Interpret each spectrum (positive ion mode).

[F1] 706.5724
mz = 88.032; height = 8
mz = 117.095; height = 6
mz = 125.000; height = 7; assignment = C2H6O4P+
mz = 129.944; height = 8
mz = 140.164; height = 8
mz = 183.858; height = 7
mz = 184.073; height = 100; assignment = C5H15NO4P+
mz = 185.076; height = 10
mz = 233.173; height = 6
mz = 311.255; height = 11
mz = 337.103; height = 8
mz = 346.186; height = 6
mz = 363.259; height = 8
mz = 366.140; height = 8
mz = 486.232; height = 6
mz = 522.012; height = 7
mz = 525.426; height = 7; assignment = C28H62O6P+
mz = 563.542; height = 8; assignment = C37H71O3+
mz = 702.553; height = 6
mz = 703.451; height = 21
mz = 704.413; height = 6
mz = 706.572; height = 40; assignment = C39H81NO7P+ (precursor)
Assignment: [M+H]+ of PC O-31:0, C39H80NO7P (rule-based lipid annotation). Retention time: 601 s.

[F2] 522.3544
mz = 56.025; height = 8
mz = 104.108; height = 7; assignment = C5H14NO+
mz = 124.998; height = 11
mz = 184.074; height = 100; assignment = C5H15NO4P+
mz = 185.076; height = 17
mz = 186.076; height = 6
mz = 271.234; height = 7
mz = 301.143; height = 26; assignment = C11H26O7P+
mz = 301.216; height = 6
mz = 317.173; height = 5; assignment = C12H30O7P+
mz = 317.220; height = 6
mz = 359.747; height = 7
mz = 413.221; height = 5
mz = 416.716; height = 8
mz = 504.339; height = 13
mz = 519.401; height = 6
mz = 520.206; height = 11
mz = 520.383; height = 8
mz = 522.354; height = 70; assignment = C26H53NO7P+ (precursor)
Assignment: lysophosphatidylcholine; LPC 18:1; C26H52NO7P; [M+H]+. Retention time: 462 s.

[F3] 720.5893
mz = 143.087; height = 6
mz = 168.073; height = 6
mz = 176.144; height = 5; assignment = C12H18N+
mz = 184.073; height = 100; assignment = C5H15NO4P+
mz = 185.073; height = 7
mz = 186.081; height = 6
mz = 255.260; height = 6
mz = 261.110; height = 6; assignment = C8H22O7P+
mz = 330.213; height = 5
mz = 348.237; height = 5
mz = 486.355; height = 12; assignment = C23H53NO7P+
mz = 487.362; height = 6
mz = 575.493; height = 7
mz = 577.555; height = 6; assignment = C38H73O3+
mz = 581.481; height = 5
mz = 608.353; height = 8
mz = 663.497; height = 6
mz = 691.580; height = 8
mz = 717.474; height = 9
mz = 717.529; height = 6
mz = 718.565; height = 10
mz = 720.582; height = 42
Assignment: Lipid: PC O-32:0 (C40H82NO7P, [M+H]+). Retention time: 635 s.

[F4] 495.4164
mz = 237.221; height = 8
mz = 245.197; height = 3
mz = 259.206; height = 100
mz = 260.207; height = 22
mz = 261.210; height = 5
mz = 277.217; height = 5; assignment = C18H29O2+
mz = 492.424; height = 5
mz = 493.278; height = 6
mz = 493.421; height = 4
Assignment: The ion is C32H56NaO2+. Retention time: 540 s.

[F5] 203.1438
mz = 91.055; height = 4
mz = 115.053; height = 4
mz = 119.085; height = 15; assignment = C9H11+ loss of C5H8O
mz = 133.101; height = 7; assignment = C10H13+ loss of C4H6O
mz = 141.069; height = 9; assignment = C11H9+ loss of C3H10O
mz = 142.078; height = 9
mz = 143.084; height = 4
mz = 145.067; height = 10
mz = 155.086; height = 35; assignment = C12H11+ loss of C2H8O
mz = 156.093; height = 11
mz = 157.102; height = 6; assignment = C12H13+ loss of C2H6O
mz = 159.080; height = 9; assignment = C11H11O+ loss of C3H8
mz = 160.088; height = 11
mz = 161.097; height = 5; assignment = C11H13O+ loss of C3H6
mz = 163.017; height = 6
mz = 169.105; height = 5
mz = 170.111; height = 100
mz = 171.113; height = 15
mz = 173.096; height = 6; assignment = C12H13O+ loss of C2H6
mz = 174.103; height = 6
mz = 185.134; height = 30; assignment = C14H17+ loss of H2O
mz = 203.145; height = 97; assignment = C14H19O+ (precursor)
Assignment: The ion is C14H19O+. Retention time: 448 s.

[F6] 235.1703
mz = 95.048; height = 3; assignment = C6H7O+
mz = 107.054; height = 2
mz = 108.102; height = 2
mz = 109.035; height = 2
mz = 109.103; height = 1
mz = 121.089; height = 2
mz = 123.043; height = 2
mz = 126.088; height = 1
mz = 133.064; height = 1; assignment = C9H9O+
mz = 135.079; height = 2; assignment = C9H11O+
mz = 137.093; height = 2
mz = 149.131; height = 2
mz = 163.075; height = 3; assignment = C10H11O2+ loss of C5H12
mz = 166.798; height = 2
mz = 179.108; height = 17; assignment = C11H15O2+ loss of C4H8
mz = 191.059; height = 2
mz = 210.141; height = 2
mz = 219.136; height = 2
mz = 219.180; height = 2
mz = 219.217; height = 1
mz = 233.079; height = 1
mz = 235.170; height = 100; assignment = C15H23O2+ (precursor)
Assignment: C15H23O2+; most likely C15H22O2 as [M+H]+. No structure assigned. Retention time: 440 s.

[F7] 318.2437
mz = 94.065; height = 4
mz = 131.087; height = 7
mz = 145.101; height = 5; assignment = C11H13+
mz = 159.114; height = 4
mz = 186.129; height = 3
mz = 188.144; height = 100; assignment = C13H18N+
mz = 189.146; height = 15
mz = 214.159; height = 6; assignment = C15H20N+
mz = 242.191; height = 42; assignment = C17H24N+ loss of C3H8O2
mz = 243.195; height = 10
mz = 254.189; height = 11; assignment = C18H24N+ loss of C2H8O2
mz = 260.205; height = 6
mz = 272.201; height = 91; assignment = C18H26NO+ loss of C2H6O
mz = 273.205; height = 21
mz = 284.237; height = 10
mz = 285.247; height = 3
mz = 300.235; height = 7; assignment = C20H30NO+ loss of H2O
mz = 301.238; height = 4
mz = 318.245; height = 96; assignment = C20H32NO2+ (precursor)
Assignment: C20H32NO2+; most likely C20H31NO2 as [M+H]+. No structure assigned. Retention time: 329 s.

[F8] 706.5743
mz = 125.001; height = 6; assignment = C2H6O4P+
mz = 177.231; height = 6
mz = 184.073; height = 100; assignment = C5H15NO4P+
mz = 184.104; height = 6
mz = 185.074; height = 17
mz = 311.259; height = 9; assignment = C19H35O3+
mz = 311.323; height = 6
mz = 325.285; height = 5
mz = 333.170; height = 5
mz = 337.113; height = 6
mz = 344.281; height = 6; assignment = C19H38NO4+
mz = 363.165; height = 8
mz = 392.283; height = 4
mz = 405.298; height = 6
mz = 418.295; height = 6
mz = 443.352; height = 5
mz = 530.205; height = 6
mz = 674.519; height = 4
mz = 703.450; height = 5
mz = 704.436; height = 7
mz = 704.559; height = 7
mz = 706.571; height = 29; assignment = C39H81NO7P+ (precursor)
Assignment: Level 3: PC O-31:0 | C39H80NO7P | [M+H]+. Retention time: 568 s.

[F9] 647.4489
mz = 223.097; height = 4
mz = 325.276; height = 3
mz = 333.168; height = 17
mz = 333.276; height = 4; assignment = C20H38NaO2+
mz = 334.174; height = 3
mz = 335.179; height = 4
mz = 335.220; height = 100
mz = 336.223; height = 20
mz = 337.102; height = 15
mz = 338.110; height = 7
Assignment: The ion is C36H64NaO8+. Retention time: 562 s.

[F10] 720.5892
mz = 115.078; height = 7
mz = 168.078; height = 17; assignment = C5H15NO3P+
mz = 184.073; height = 100; assignment = C5H15NO4P+
mz = 242.154; height = 7; assignment = C16H20NO+
mz = 244.174; height = 7
mz = 259.101; height = 11
mz = 273.185; height = 7; assignment = C18H25O2+
mz = 277.108; height = 13
mz = 303.177; height = 8
mz = 316.158; height = 10
mz = 367.330; height = 7
mz = 509.789; height = 7
mz = 563.390; height = 8
mz = 577.523; height = 11; assignment = C37H69O4+
mz = 658.421; height = 12
mz = 659.425; height = 8
mz = 660.412; height = 7
mz = 716.474; height = 7
mz = 717.428; height = 7
mz = 718.451; height = 53
mz = 718.571; height = 8
mz = 720.596; height = 52; assignment = C40H83NO7P+ (precursor)
Assignment: Level 3: PC O-32:0 | C40H82NO7P | [M+H]+. Only the total of carbons and double bonds is known. Retention time: 604 s.

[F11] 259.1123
mz = 97.102; height = 6
mz = 99.043; height = 3
mz = 105.033; height = 32; assignment = C7H5O+
mz = 106.036; height = 6
mz = 109.101; height = 4
mz = 111.116; height = 3
mz = 127.045; height = 4
mz = 145.128; height = 4
mz = 151.052; height = 3
mz = 152.064; height = 8
mz = 153.071; height = 14; assignment = C12H9+
mz = 154.078; height = 5
mz = 165.167; height = 3
mz = 181.065; height = 35; assignment = C13H9O+ loss of C6H6
mz = 182.069; height = 7
mz = 183.104; height = 3
mz = 239.174; height = 4
mz = 239.237; height = 6
mz = 243.186; height = 4
mz = 253.316; height = 5
mz = 257.190; height = 8
mz = 259.113; height = 100; assignment = C19H15O+ (precursor)
Assignment: C19H15O+; most likely C19H14O as [M+H]+. No structure assigned. Class: Benzene and substituted derivatives. Retention time: 476 s.
Chance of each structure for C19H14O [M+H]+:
  O=C(c1ccccc1)c1ccc(-c2ccccc2)cc1 0.42
  O=C(c1ccccc1)c1ccc2c3c(cccc13)CC2 0.03
  something else 0.55

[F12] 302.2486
mz = 78.919; height = 6
mz = 95.087; height = 8; assignment = C7H11+
mz = 117.071; height = 15; assignment = C9H9+
mz = 119.044; height = 6
mz = 129.070; height = 11; assignment = C10H9+
mz = 145.104; height = 8
mz = 146.971; height = 8
mz = 154.159; height = 9; assignment = C10H20N+
mz = 187.837; height = 6
mz = 188.141; height = 26
mz = 199.065; height = 6
mz = 214.155; height = 8
mz = 217.955; height = 6
mz = 230.192; height = 9; assignment = C16H24N+ loss of C4H8O
mz = 275.109; height = 6
mz = 279.084; height = 7
mz = 284.237; height = 100; assignment = C20H30N+ loss of H2O
mz = 285.085; height = 5
mz = 285.240; height = 30
mz = 286.246; height = 8
mz = 300.231; height = 24
mz = 302.248; height = 98; assignment = C20H32NO+ (precursor)
Assignment: C20H32NO+; most likely C20H31NO as [M+H]+. No structure assigned. Retention time: 315 s.
Chance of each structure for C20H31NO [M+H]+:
  CC12CCC3C(CCC4CC(O)CCC43C)C1CCC2C#N 0.31
  CC12CCC3C(CCC4(C)C(C#N)CCC34)C1CCC(O)C2 0.13
  something else 0.56

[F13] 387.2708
mz = 123.079; height = 4; assignment = C6H12NaO+
mz = 145.014; height = 5
mz = 178.119; height = 11
mz = 185.114; height = 4
mz = 205.074; height = 3
mz = 205.133; height = 100
mz = 206.137; height = 13
mz = 223.094; height = 3
mz = 223.151; height = 3
mz = 274.961; height = 5
Assignment: The ion is C20H36N4NaO2+. Retention time: 246 s.

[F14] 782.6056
mz = 134.107; height = 5
mz = 146.994; height = 6
mz = 161.102; height = 6
mz = 166.067; height = 6
mz = 168.082; height = 9; assignment = C12H10N+
mz = 176.160; height = 6
mz = 184.074; height = 100; assignment = C5H15NO4P+
mz = 220.195; height = 5
mz = 298.217; height = 6; assignment = C20H28NO+
mz = 392.305; height = 5
mz = 441.368; height = 8
mz = 471.143; height = 5
mz = 516.741; height = 7
mz = 533.084; height = 7
mz = 751.528; height = 5
mz = 752.565; height = 7; assignment = C43H79NO7P+ loss of C2H6
mz = 753.554; height = 6
mz = 778.698; height = 6
mz = 779.517; height = 8
mz = 779.635; height = 6
mz = 780.627; height = 7
mz = 782.595; height = 19
Assignment: Best ion formula, uncertain: C45H85NO7P+. Retention time: 612 s.

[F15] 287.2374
mz = 93.069; height = 11; assignment = C7H9+
mz = 107.069; height = 7
mz = 113.137; height = 7
mz = 119.085; height = 17; assignment = C9H11+
mz = 123.081; height = 6; assignment = C8H11O+
mz = 143.087; height = 5
mz = 145.119; height = 7
mz = 147.082; height = 6; assignment = C10H11O+
mz = 157.101; height = 8; assignment = C12H13+
mz = 159.076; height = 10
mz = 159.119; height = 8
mz = 161.095; height = 5
mz = 170.104; height = 5
mz = 171.117; height = 22; assignment = C13H15+
mz = 185.136; height = 5
mz = 188.123; height = 8
mz = 203.185; height = 5
mz = 231.174; height = 5; assignment = C16H23O+ loss of C4H8
mz = 245.190; height = 8; assignment = C17H25O+ loss of C3H6
mz = 269.227; height = 9; assignment = C20H29+ loss of H2O
mz = 285.222; height = 5
mz = 287.238; height = 100; assignment = C20H31O+ (precursor)
Assignment: The ion is C20H31O+. Retention time: 601 s.

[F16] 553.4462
mz = 109.066; height = 20; assignment = C7H9O+
mz = 110.069; height = 4
mz = 137.060; height = 5; assignment = C8H9O2+
mz = 153.055; height = 23; assignment = C8H9O3+
mz = 154.059; height = 10
mz = 181.051; height = 73; assignment = C9H9O4+
mz = 182.055; height = 12
mz = 183.193; height = 4
mz = 199.061; height = 100; assignment = C9H11O5+
mz = 200.064; height = 14
mz = 201.062; height = 6
mz = 215.109; height = 4; assignment = C14H15O2+
mz = 302.243; height = 4
mz = 311.186; height = 20; assignment = C17H27O5+
mz = 424.315; height = 3
mz = 465.699; height = 4
mz = 550.479; height = 4
mz = 550.625; height = 18
mz = 551.365; height = 5
mz = 551.476; height = 3
mz = 551.635; height = 10
Assignment: C33H61O6+; most likely C33H60O6 as [M+H]+. No structure assigned. Retention time: 720 s.
Chance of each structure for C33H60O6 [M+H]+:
  tris(2-ethylhexyl) cyclohexane-1,2,4-tricarboxylate, CCCCC(CC)COC(=O)C1CCC(C(=O)OCC(CC)CCCC)C(C(=O)OCC(CC)CCCC)C1 0.18
  tris(2-ethylhexyl) cyclohexane-1,2,3-tricarboxylate, CCCCC(CC)COC(=O)C1CCCC(C(=O)OCC(CC)CCCC)C1C(=O)OCC(CC)CCCC 0.13
  trioctyl cyclohexane-1,3,5-tricarboxylate, CCCCCCCCOC(=O)C1CC(C(=O)OCCCCCCCC)CC(C(=O)OCCCCCCCC)C1 0.06
  tris(2-ethylhexyl) cyclohexane-1,3,5-tricarboxylate, CCCCC(CC)COC(=O)C1CC(C(=O)OCC(CC)CCCC)CC(C(=O)OCC(CC)CCCC)C1 0.04
  tris(6-methylheptyl) cyclohexane-1,3,5-tricarboxylate, CC(C)CCCCCOC(=O)C1CC(C(=O)OCCCCCC(C)C)CC(C(=O)OCCCCCC(C)C)C1 0.03
  something else 0.56

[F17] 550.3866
mz = 104.106; height = 18; assignment = C5H14NO+
mz = 125.001; height = 21; assignment = C2H6O4P+
mz = 158.089; height = 8
mz = 169.092; height = 10
mz = 184.075; height = 71
mz = 185.075; height = 11
mz = 223.209; height = 16
mz = 264.192; height = 12
mz = 267.191; height = 10
mz = 274.239; height = 9; assignment = C15H32NO3+
mz = 290.206; height = 9
mz = 299.217; height = 9
mz = 309.197; height = 9
mz = 309.273; height = 8
mz = 311.263; height = 11
mz = 329.252; height = 9
mz = 330.204; height = 10; assignment = C13H33NO6P+
mz = 411.345; height = 13; assignment = C25H47O4+
mz = 533.382; height = 10
mz = 547.317; height = 10
mz = 547.380; height = 15
mz = 550.387; height = 100; assignment = C28H57NO7P+ (precursor)
Assignment: LPC 20:1, C28H56NO7P, [M+H]+; lysophosphatidylcholine by its class-specific fragments. Retention time: 505 s.

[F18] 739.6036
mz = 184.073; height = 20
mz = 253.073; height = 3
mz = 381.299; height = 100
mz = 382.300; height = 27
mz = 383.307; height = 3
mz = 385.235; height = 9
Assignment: The ion is C42H84NaO8+. Retention time: 593 s.

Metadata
Organism or sample type: Tunicata
Mass spectrometer: Bruker Maxis qTOF
Study design: Extracts of South African tunicates were profiled by LC-MS/MS for molecular networking. The runs are individual collected specimens with no designed comparison.
Preparation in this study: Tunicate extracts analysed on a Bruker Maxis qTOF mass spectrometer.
Run details: method: Bruker Maxis qTOF; material: tunicate extract; setting: South Africa marine collection
Study: South African Tunicate Collection
MassIVE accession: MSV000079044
